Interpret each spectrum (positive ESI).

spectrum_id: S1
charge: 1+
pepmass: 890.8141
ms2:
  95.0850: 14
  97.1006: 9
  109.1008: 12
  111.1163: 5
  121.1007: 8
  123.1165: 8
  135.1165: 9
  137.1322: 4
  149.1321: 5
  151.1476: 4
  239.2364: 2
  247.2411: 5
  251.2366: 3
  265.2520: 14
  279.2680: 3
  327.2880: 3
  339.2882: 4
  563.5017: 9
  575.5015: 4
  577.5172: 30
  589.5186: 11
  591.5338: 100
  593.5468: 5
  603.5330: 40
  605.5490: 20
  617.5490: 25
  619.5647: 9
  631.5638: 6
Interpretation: Lipid: TG 53:2 (C56H104O6, [M+NH4]+). It comes off at 28.7 min.
Annotated peaks: 95.0850: C7H11+; 97.1006: C7H13+; 109.1008: C8H13+; 111.1163: C8H15+; 121.1007: C9H13+; 123.1165: C9H15+; 135.1165: C10H15+; 149.1321: C11H17+; 247.2411: C18H31+; 265.2520: C18H33O+; 563.5017: C36H67O4+; 575.5015: C37H67O4+; 577.5172: C37H69O4+; 589.5186: C38H69O4+; 591.5338: C38H71O4+; 593.5468: C38H73O4+; 603.5330: C39H71O4+; 605.5490: C39H73O4+; 617.5490: C40H73O4+; 619.5647: C40H75O4+; 631.5638: C41H75O4+

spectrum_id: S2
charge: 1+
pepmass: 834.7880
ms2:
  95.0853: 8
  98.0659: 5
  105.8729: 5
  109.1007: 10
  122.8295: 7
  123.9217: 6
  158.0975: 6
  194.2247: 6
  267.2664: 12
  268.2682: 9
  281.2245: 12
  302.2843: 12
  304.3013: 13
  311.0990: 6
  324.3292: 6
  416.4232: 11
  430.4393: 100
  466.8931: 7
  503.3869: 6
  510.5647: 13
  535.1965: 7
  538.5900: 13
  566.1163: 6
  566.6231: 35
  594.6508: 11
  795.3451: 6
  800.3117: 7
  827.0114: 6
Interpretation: The ion is C53H104NO5+. (p = 0.92). It comes off at 28.9 min.
Annotated peaks: 95.0853: C7H11+; 109.1007: C8H13+; 267.2664: C18H35O+; 281.2245: C21H29+; 302.2843: C21H36N+; 416.4232: C29H54N+; 430.4393: C30H56N+; 538.5900: C36H76NO+; 566.6231: C38H80NO+; 594.6508: C40H84NO+

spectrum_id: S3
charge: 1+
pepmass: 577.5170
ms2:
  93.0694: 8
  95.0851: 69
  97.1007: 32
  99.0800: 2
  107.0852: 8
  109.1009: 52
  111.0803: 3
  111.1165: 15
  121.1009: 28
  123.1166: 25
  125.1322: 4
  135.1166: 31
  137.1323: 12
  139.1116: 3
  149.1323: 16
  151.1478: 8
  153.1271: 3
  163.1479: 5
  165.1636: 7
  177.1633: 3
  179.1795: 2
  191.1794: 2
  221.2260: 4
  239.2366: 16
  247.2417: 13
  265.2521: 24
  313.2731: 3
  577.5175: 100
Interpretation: The ion is C37H69O4+. Class: Glycerolipids. (p = 1.00). It comes off at 28.4 min.
Annotated peaks: 93.0694: C7H9+; 95.0851: C7H11+; 97.1007: C7H13+; 107.0852: C8H11+; 109.1009: C8H13+; 111.0803: C7H11O+; 111.1165: C8H15+; 121.1009: C9H13+; 123.1166: C9H15+; 125.1322: C9H17+; 135.1166: C10H15+; 137.1323: C10H17+; 139.1116: C9H15O+; 149.1323: C11H17+; 151.1478: C11H19+; 153.1271: C10H17O+; 163.1479: C12H19+; 165.1636: C12H21+; 221.2260: C16H29+; 239.2366: C16H31O+; 247.2417: C18H31+; 265.2521: C18H33O+; 577.5175: precursor

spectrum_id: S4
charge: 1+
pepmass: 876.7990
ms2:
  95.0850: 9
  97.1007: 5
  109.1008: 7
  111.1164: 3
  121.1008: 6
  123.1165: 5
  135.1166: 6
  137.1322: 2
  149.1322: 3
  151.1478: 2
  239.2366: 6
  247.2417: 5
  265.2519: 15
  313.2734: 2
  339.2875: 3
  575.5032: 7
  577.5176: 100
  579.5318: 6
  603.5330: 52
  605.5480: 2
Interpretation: Lipid: TG 52:2 (C55H102O6, [M+NH4]+). It comes off at 28.6 min.
Annotated peaks: 95.0850: C7H11+; 97.1007: C7H13+; 109.1008: C8H13+; 121.1008: C9H13+; 123.1165: C9H15+; 135.1166: C10H15+; 239.2366: C16H31O+; 247.2417: C18H31+; 265.2519: C18H33O+; 575.5032: C37H67O4+; 577.5176: C37H69O4+; 579.5318: C37H71O4+; 603.5330: C39H71O4+

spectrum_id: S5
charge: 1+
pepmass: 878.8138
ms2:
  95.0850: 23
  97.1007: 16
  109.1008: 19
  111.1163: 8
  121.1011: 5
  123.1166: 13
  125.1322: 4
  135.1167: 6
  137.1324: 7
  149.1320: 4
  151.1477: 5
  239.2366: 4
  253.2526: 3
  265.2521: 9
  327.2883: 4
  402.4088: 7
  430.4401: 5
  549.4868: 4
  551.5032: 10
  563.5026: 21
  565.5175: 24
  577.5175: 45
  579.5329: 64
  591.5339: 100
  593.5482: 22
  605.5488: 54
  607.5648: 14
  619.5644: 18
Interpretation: [M+NH4]+ of TG 52:1, C55H104O6 (rule-based lipid annotation). It comes off at 28.9 min.
Annotated peaks: 95.0850: C7H11+; 97.1007: C7H13+; 109.1008: C8H13+; 111.1163: C8H15+; 121.1011: C9H13+; 123.1166: C9H15+; 135.1167: C10H15+; 137.1324: C10H17+; 149.1320: C11H17+; 151.1477: C11H19+; 265.2521: C18H33O+; 402.4088: C28H52N+; 430.4401: C30H56N+; 551.5032: C35H67O4+; 563.5026: C36H67O4+; 565.5175: C36H69O4+; 577.5175: C37H69O4+; 579.5329: C37H71O4+; 591.5339: C38H71O4+; 593.5482: C38H73O4+; 605.5488: C39H73O4+; 607.5648: C39H75O4+; 619.5644: C40H75O4+

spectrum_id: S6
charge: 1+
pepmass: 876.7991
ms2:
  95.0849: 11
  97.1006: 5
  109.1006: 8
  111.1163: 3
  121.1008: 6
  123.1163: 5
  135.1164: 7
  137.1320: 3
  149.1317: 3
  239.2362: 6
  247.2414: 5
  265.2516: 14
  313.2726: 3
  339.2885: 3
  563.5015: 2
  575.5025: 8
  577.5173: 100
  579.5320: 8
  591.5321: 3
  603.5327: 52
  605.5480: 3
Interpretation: Level 3: TG 52:2 | C55H102O6 | [M+NH4]+. Only the total of carbons and double bonds is known. It comes off at 28.7 min.
Annotated peaks: 95.0849: C7H11+; 97.1006: C7H13+; 109.1006: C8H13+; 121.1008: C9H13+; 123.1163: C9H15+; 135.1164: C10H15+; 239.2362: C16H31O+; 247.2414: C18H31+; 265.2516: C18H33O+; 575.5025: C37H67O4+; 577.5173: C37H69O4+; 579.5320: C37H71O4+; 603.5327: C39H71O4+

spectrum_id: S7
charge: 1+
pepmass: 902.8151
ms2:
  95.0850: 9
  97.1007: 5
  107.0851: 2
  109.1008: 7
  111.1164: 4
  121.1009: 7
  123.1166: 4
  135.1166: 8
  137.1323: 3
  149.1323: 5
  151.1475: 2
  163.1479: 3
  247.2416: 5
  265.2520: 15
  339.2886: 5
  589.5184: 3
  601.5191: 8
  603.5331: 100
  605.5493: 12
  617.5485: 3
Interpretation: triacylglycerol; TG 54:3; C57H104O6; [M+NH4]+. It comes off at 28.8 min.
Annotated peaks: 95.0850: C7H11+; 97.1007: C7H13+; 109.1008: C8H13+; 111.1164: C8H15+; 121.1009: C9H13+; 123.1166: C9H15+; 135.1166: C10H15+; 149.1323: C11H17+; 247.2416: C18H31+; 265.2520: C18H33O+; 339.2886: C21H39O3+; 601.5191: C39H69O4+; 603.5331: C39H71O4+; 605.5493: C39H73O4+

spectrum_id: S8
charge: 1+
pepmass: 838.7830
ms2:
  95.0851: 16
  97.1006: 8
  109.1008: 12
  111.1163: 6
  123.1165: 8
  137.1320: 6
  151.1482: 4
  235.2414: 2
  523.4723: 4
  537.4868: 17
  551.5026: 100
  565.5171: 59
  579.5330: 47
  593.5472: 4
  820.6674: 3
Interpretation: triacylglycerol; TG 49:0; C52H100O6; [M+NH4]+. Sum composition; the individual chains are not resolved. It comes off at 28.3 min.
Annotated peaks: 95.0851: C7H11+; 97.1006: C7H13+; 109.1008: C8H13+; 111.1163: C8H15+; 123.1165: C9H15+; 137.1320: C10H17+; 523.4723: C33H63O4+; 537.4868: C34H65O4+; 551.5026: C35H67O4+; 565.5171: C36H69O4+; 579.5330: C37H71O4+

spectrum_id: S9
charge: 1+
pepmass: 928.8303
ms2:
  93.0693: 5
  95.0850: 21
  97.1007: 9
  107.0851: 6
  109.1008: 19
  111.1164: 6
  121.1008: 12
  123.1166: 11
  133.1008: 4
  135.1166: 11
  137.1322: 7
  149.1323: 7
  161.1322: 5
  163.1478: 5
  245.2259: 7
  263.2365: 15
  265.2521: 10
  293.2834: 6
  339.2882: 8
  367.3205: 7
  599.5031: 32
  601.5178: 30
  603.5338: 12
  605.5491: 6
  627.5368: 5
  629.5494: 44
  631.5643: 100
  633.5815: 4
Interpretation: Lipid: TG 56:4 (C59H106O6, [M+NH4]+). Sum composition; the individual chains are not resolved. It comes off at 28.6 min.
Annotated peaks: 93.0693: C7H9+; 95.0850: C7H11+; 97.1007: C7H13+; 107.0851: C8H11+; 109.1008: C8H13+; 111.1164: C8H15+; 121.1008: C9H13+; 123.1166: C9H15+; 133.1008: C10H13+; 135.1166: C10H15+; 137.1322: C10H17+; 149.1323: C11H17+; 161.1322: C12H17+; 163.1478: C12H19+; 245.2259: C18H29+; 263.2365: C18H31O+; 265.2521: C18H33O+; 293.2834: C20H37O+; 339.2882: C21H39O3+; 367.3205: C23H43O3+; 599.5031: C39H67O4+; 601.5178: C39H69O4+; 603.5338: C39H71O4+; 605.5491: C39H73O4+; 629.5494: C41H73O4+; 631.5643: C41H75O4+; 633.5815: C41H77O4+

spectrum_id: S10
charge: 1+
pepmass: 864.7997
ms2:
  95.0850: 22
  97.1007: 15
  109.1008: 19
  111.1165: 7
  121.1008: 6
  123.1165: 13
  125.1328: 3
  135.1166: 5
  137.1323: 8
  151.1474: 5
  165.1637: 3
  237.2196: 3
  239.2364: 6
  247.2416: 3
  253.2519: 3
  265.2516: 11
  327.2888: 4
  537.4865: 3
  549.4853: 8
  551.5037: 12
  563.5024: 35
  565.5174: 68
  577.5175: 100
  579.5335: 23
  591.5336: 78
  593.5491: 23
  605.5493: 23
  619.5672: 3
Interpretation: Lipid: TG 51:1 (C54H102O6, [M+NH4]+). Sum composition; the individual chains are not resolved. It comes off at 28.6 min.
Annotated peaks: 95.0850: C7H11+; 97.1007: C7H13+; 109.1008: C8H13+; 111.1165: C8H15+; 121.1008: C9H13+; 123.1165: C9H15+; 135.1166: C10H15+; 137.1323: C10H17+; 151.1474: C11H19+; 239.2364: C16H31O+; 265.2516: C18H33O+; 549.4853: C35H65O4+; 551.5037: C35H67O4+; 563.5024: C36H67O4+; 565.5174: C36H69O4+; 577.5175: C37H69O4+; 579.5335: C37H71O4+; 591.5336: C38H71O4+; 593.5491: C38H73O4+; 605.5493: C39H73O4+

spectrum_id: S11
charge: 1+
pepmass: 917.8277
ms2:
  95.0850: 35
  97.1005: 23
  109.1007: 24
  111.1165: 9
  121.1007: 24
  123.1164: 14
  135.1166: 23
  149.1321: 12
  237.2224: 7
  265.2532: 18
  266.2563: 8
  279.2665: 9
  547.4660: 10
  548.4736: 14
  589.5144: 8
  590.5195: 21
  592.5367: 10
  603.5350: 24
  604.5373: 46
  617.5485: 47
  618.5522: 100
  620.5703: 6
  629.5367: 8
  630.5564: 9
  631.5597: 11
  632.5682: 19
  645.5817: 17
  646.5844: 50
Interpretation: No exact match. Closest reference: TG 55:3 ([M+NH4]+ 916.8328), shifted by +0.9952 (+N -CH). That gives C57H105NO6 ([M+NH4]+). The formula is firmer than the structure. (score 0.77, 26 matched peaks). It comes off at 28.6 min.
Annotated peaks: 95.0850: C7H11+; 97.1005: C7H13+; 109.1007: C8H13+; 111.1165: C8H15+; 121.1007: C9H13+; 123.1164: C9H15+; 135.1166: C10H15+; 149.1321: C11H17+; 279.2665: C19H35O+; 603.5350: C39H71O4+; 617.5485: C40H73O4+; 645.5817: C42H77O4+

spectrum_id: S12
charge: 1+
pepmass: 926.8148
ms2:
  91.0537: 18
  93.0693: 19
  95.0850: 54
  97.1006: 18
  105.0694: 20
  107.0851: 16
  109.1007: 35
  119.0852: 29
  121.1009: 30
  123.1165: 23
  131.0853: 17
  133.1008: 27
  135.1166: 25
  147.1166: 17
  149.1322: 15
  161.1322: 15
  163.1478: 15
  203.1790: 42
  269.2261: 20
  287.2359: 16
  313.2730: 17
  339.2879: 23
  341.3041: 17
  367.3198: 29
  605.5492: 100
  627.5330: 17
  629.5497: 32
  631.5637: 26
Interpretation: Lipid: TG 56:5 (C59H104O6, [M+NH4]+). It comes off at 28.3 min.
Annotated peaks: 91.0537: C7H7+; 93.0693: C7H9+; 95.0850: C7H11+; 97.1006: C7H13+; 105.0694: C8H9+; 107.0851: C8H11+; 109.1007: C8H13+; 119.0852: C9H11+; 121.1009: C9H13+; 123.1165: C9H15+; 131.0853: C10H11+; 133.1008: C10H13+; 135.1166: C10H15+; 147.1166: C11H15+; 149.1322: C11H17+; 161.1322: C12H17+; 163.1478: C12H19+; 203.1790: C15H23+; 269.2261: C20H29+; 287.2359: C20H31O+; 313.2730: C19H37O3+; 339.2879: C21H39O3+; 341.3041: C21H41O3+; 367.3198: C23H43O3+; 605.5492: C39H73O4+; 627.5330: C41H71O4+; 629.5497: C41H73O4+; 631.5637: C41H75O4+

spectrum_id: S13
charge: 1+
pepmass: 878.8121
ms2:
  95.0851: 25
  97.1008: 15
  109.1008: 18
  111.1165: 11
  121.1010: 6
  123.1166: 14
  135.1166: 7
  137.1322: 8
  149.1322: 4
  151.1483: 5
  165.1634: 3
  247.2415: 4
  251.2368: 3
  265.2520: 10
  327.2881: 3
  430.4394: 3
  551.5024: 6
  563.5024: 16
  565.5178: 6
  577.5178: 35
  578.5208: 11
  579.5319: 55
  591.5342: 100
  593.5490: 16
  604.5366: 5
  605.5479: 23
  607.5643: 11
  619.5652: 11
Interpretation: Level 3: TG 52:1 | C55H104O6 | [M+NH4]+. It comes off at 28.7 min.
Annotated peaks: 95.0851: C7H11+; 97.1008: C7H13+; 109.1008: C8H13+; 111.1165: C8H15+; 121.1010: C9H13+; 123.1166: C9H15+; 135.1166: C10H15+; 137.1322: C10H17+; 151.1483: C11H19+; 265.2520: C18H33O+; 551.5024: C35H67O4+; 563.5024: C36H67O4+; 565.5178: C36H69O4+; 577.5178: C37H69O4+; 579.5319: C37H71O4+; 591.5342: C38H71O4+; 593.5490: C38H73O4+; 605.5479: C39H73O4+; 607.5643: C39H75O4+; 619.5652: C40H75O4+

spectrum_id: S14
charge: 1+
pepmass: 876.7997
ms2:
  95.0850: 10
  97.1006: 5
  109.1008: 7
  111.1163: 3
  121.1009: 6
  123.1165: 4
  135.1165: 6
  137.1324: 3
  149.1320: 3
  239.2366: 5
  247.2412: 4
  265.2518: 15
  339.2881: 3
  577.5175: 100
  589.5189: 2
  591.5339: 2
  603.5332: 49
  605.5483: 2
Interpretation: triacylglycerol; TG 52:2; C55H102O6; [M+NH4]+. Only the total of carbons and double bonds is known. It comes off at 28.4 min.
Annotated peaks: 95.0850: C7H11+; 97.1006: C7H13+; 109.1008: C8H13+; 121.1009: C9H13+; 123.1165: C9H15+; 135.1165: C10H15+; 239.2366: C16H31O+; 265.2518: C18H33O+; 577.5175: C37H69O4+; 603.5332: C39H71O4+

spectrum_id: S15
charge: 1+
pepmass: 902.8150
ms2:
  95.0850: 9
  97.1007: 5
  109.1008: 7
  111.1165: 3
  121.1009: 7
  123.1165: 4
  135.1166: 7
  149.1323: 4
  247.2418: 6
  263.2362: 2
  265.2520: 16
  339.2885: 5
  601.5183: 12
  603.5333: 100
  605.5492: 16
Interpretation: triacylglycerol; TG 54:3; C57H104O6; [M+NH4]+. It comes off at 28.6 min.
Annotated peaks: 95.0850: C7H11+; 97.1007: C7H13+; 109.1008: C8H13+; 121.1009: C9H13+; 135.1166: C10H15+; 247.2418: C18H31+; 265.2520: C18H33O+; 339.2885: C21H39O3+; 601.5183: C39H69O4+; 603.5333: C39H71O4+; 605.5492: C39H73O4+

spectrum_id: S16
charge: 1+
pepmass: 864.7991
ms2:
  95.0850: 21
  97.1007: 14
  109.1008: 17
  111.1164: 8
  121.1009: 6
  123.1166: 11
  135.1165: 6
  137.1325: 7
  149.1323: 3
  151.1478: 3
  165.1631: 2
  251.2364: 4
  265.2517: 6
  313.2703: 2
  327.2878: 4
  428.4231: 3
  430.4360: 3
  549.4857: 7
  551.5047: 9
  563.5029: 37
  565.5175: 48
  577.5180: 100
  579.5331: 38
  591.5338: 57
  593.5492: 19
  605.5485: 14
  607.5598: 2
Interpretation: Level 3: TG 51:1 | C54H102O6 | [M+NH4]+. It comes off at 28.5 min.
Annotated peaks: 95.0850: C7H11+; 97.1007: C7H13+; 109.1008: C8H13+; 111.1164: C8H15+; 121.1009: C9H13+; 123.1166: C9H15+; 135.1165: C10H15+; 137.1325: C10H17+; 251.2364: C17H31O+; 265.2517: C18H33O+; 327.2878: C20H39O3+; 549.4857: C35H65O4+; 563.5029: C36H67O4+; 565.5175: C36H69O4+; 577.5180: C37H69O4+; 579.5331: C37H71O4+; 591.5338: C38H71O4+; 593.5492: C38H73O4+; 605.5485: C39H73O4+

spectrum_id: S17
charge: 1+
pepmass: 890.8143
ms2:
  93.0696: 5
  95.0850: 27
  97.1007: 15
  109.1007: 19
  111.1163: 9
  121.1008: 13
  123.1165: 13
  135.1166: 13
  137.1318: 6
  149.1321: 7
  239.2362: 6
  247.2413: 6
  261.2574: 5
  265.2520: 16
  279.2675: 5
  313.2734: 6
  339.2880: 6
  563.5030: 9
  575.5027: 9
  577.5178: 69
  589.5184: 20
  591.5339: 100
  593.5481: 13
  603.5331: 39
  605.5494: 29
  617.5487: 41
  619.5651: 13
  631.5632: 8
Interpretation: [M+NH4]+ of TG 53:2, C56H104O6 (rule-based lipid annotation). Sum composition; the individual chains are not resolved. It comes off at 28.9 min.
Annotated peaks: 93.0696: C7H9+; 95.0850: C7H11+; 97.1007: C7H13+; 109.1007: C8H13+; 111.1163: C8H15+; 121.1008: C9H13+; 123.1165: C9H15+; 135.1166: C10H15+; 137.1318: C10H17+; 149.1321: C11H17+; 239.2362: C16H31O+; 247.2413: C18H31+; 261.2574: C19H33+; 265.2520: C18H33O+; 279.2675: C19H35O+; 313.2734: C19H37O3+; 339.2880: C21H39O3+; 563.5030: C36H67O4+; 575.5027: C37H67O4+; 577.5178: C37H69O4+; 589.5184: C38H69O4+; 591.5339: C38H71O4+; 593.5481: C38H73O4+; 603.5331: C39H71O4+; 605.5494: C39H73O4+; 617.5487: C40H73O4+; 619.5651: C40H75O4+; 631.5632: C41H75O4+

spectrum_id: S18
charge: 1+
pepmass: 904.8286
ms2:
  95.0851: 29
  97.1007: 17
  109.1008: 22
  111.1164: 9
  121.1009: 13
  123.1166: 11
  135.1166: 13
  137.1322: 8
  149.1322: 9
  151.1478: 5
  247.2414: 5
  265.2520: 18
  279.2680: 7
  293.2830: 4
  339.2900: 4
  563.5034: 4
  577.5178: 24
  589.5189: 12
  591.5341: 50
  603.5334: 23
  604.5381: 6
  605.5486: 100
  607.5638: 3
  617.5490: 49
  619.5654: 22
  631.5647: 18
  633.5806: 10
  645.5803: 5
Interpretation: Lipid: TG 54:2 (C57H106O6, [M+NH4]+). It comes off at 28.9 min.
Annotated peaks: 95.0851: C7H11+; 97.1007: C7H13+; 109.1008: C8H13+; 111.1164: C8H15+; 121.1009: C9H13+; 123.1166: C9H15+; 135.1166: C10H15+; 137.1322: C10H17+; 149.1322: C11H17+; 151.1478: C11H19+; 247.2414: C18H31+; 265.2520: C18H33O+; 279.2680: C19H35O+; 293.2830: C20H37O+; 577.5178: C37H69O4+; 589.5189: C38H69O4+; 591.5341: C38H71O4+; 603.5334: C39H71O4+; 605.5486: C39H73O4+; 617.5490: C40H73O4+; 619.5654: C40H75O4+; 631.5647: C41H75O4+; 633.5806: C41H77O4+; 645.5803: C42H77O4+

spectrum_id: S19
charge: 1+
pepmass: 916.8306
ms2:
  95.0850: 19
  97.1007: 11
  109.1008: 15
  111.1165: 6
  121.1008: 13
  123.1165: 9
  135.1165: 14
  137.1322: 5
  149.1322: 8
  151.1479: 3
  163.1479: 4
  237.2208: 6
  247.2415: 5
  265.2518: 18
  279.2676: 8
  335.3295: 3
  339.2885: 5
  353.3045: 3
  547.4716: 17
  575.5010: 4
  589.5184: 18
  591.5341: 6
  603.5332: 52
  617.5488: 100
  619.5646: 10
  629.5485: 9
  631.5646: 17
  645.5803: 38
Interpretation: Level 3: TG 55:3 | C58H106O6 | [M+NH4]+. Only the total of carbons and double bonds is known. It comes off at 28.7 min.
Annotated peaks: 95.0850: C7H11+; 97.1007: C7H13+; 109.1008: C8H13+; 111.1165: C8H15+; 121.1008: C9H13+; 123.1165: C9H15+; 135.1165: C10H15+; 137.1322: C10H17+; 149.1322: C11H17+; 163.1479: C12H19+; 237.2208: C16H29O+; 247.2415: C18H31+; 265.2518: C18H33O+; 279.2676: C19H35O+; 339.2885: C21H39O3+; 547.4716: C35H63O4+; 575.5010: C37H67O4+; 589.5184: C38H69O4+; 591.5341: C38H71O4+; 603.5332: C39H71O4+; 617.5488: C40H73O4+; 619.5646: C40H75O4+; 629.5485: C41H73O4+; 631.5646: C41H75O4+; 645.5803: C42H77O4+

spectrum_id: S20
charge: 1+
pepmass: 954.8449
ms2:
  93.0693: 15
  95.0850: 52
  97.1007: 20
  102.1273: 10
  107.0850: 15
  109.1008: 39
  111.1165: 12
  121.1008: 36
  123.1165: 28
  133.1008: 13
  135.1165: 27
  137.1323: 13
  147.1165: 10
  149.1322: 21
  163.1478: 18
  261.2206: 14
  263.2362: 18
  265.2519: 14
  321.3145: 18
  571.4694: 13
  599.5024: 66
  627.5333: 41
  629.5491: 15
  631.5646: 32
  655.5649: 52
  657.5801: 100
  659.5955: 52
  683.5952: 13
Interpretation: The ion is C61H112NO6+. Class: Glycerolipids. (p = 1.00). It comes off at 28.6 min.
Annotated peaks: 93.0693: C7H9+; 95.0850: C7H11+; 97.1007: C7H13+; 107.0850: C8H11+; 109.1008: C8H13+; 111.1165: C8H15+; 121.1008: C9H13+; 123.1165: C9H15+; 133.1008: C10H13+; 135.1165: C10H15+; 137.1323: C10H17+; 147.1165: C11H15+; 149.1322: C11H17+; 163.1478: C12H19+; 261.2206: C18H29O+; 263.2362: C18H31O+; 265.2519: C18H33O+; 321.3145: C22H41O+; 571.4694: C37H63O4+; 599.5024: C39H67O4+; 627.5333: C41H71O4+; 629.5491: C41H73O4+; 631.5646: C41H75O4+; 655.5649: C43H75O4+; 657.5801: C43H77O4+; 659.5955: C43H79O4+; 683.5952: C45H79O4+

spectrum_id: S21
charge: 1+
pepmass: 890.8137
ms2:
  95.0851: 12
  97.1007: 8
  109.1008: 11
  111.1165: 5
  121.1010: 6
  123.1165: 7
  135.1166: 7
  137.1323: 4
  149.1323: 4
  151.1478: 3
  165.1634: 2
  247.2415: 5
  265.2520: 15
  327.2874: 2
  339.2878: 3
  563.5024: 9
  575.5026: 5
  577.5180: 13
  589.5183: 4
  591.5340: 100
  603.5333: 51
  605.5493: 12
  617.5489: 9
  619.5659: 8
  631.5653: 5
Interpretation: [M+NH4]+ of TG 53:2, C56H104O6 (rule-based lipid annotation). Only the total of carbons and double bonds is known. It comes off at 28.6 min.
Annotated peaks: 95.0851: C7H11+; 97.1007: C7H13+; 109.1008: C8H13+; 111.1165: C8H15+; 121.1010: C9H13+; 123.1165: C9H15+; 135.1166: C10H15+; 247.2415: C18H31+; 265.2520: C18H33O+; 563.5024: C36H67O4+; 575.5026: C37H67O4+; 577.5180: C37H69O4+; 589.5183: C38H69O4+; 591.5340: C38H71O4+; 603.5333: C39H71O4+; 605.5493: C39H73O4+; 617.5489: C40H73O4+; 619.5659: C40H75O4+; 631.5653: C41H75O4+

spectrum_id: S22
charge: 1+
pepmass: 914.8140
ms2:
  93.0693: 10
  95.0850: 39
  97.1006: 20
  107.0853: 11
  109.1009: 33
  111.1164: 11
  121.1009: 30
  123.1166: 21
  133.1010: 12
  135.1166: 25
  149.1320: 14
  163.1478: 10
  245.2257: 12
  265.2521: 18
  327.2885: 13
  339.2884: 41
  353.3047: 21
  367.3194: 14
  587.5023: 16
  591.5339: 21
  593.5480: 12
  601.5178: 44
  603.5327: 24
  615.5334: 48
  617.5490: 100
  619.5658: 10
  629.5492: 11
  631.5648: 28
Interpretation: Level 3: TG 55:4 | C58H104O6 | [M+NH4]+. Sum composition; the individual chains are not resolved. It comes off at 28.4 min.
Annotated peaks: 93.0693: C7H9+; 95.0850: C7H11+; 97.1006: C7H13+; 107.0853: C8H11+; 109.1009: C8H13+; 111.1164: C8H15+; 121.1009: C9H13+; 123.1166: C9H15+; 133.1010: C10H13+; 135.1166: C10H15+; 149.1320: C11H17+; 163.1478: C12H19+; 245.2257: C18H29+; 265.2521: C18H33O+; 327.2885: C20H39O3+; 339.2884: C21H39O3+; 353.3047: C22H41O3+; 367.3194: C23H43O3+; 587.5023: C38H67O4+; 591.5339: C38H71O4+; 593.5480: C38H73O4+; 601.5178: C39H69O4+; 603.5327: C39H71O4+; 615.5334: C40H71O4+; 617.5490: C40H73O4+; 619.5658: C40H75O4+; 629.5492: C41H73O4+; 631.5648: C41H75O4+

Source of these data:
Source given for the study: soil microbial community
Acquired on: LTQ Orbitrap Velos Pro
Material: arid grassland soil
Time: 10 min after wet-up
Treatment: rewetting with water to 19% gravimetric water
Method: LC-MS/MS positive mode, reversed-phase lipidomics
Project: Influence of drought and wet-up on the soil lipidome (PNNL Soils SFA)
